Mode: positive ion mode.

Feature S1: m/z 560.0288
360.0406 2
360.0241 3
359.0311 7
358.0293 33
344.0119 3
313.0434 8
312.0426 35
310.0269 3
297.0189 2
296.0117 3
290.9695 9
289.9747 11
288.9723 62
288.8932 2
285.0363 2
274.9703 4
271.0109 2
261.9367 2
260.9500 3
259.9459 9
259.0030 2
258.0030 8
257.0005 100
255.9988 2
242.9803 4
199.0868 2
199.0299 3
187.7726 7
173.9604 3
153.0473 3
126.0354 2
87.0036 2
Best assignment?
Unassigned. tR 4.5 min.

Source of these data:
Listed for the study as a whole: bacterial community associated with wheatgrass, Agropyron cristatum
Acquired on: Agilent iFunnel 6550 Q-ToF LC/MS System
Study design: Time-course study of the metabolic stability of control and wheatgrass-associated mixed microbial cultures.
Preparation in this study: Agilent Eclipse C18 column (1.8 um, 2.1x50 mm), water/acetonitrile gradient with 0.1% formic acid, 2-98% in 18 min, 0.4 mL/min; Agilent 6550 Q-ToF, positive mode MS/MS.
Run details: material: mixed microbial culture
Dataset: Metabolic output from Wheatgrass Mixed Microbial Culture
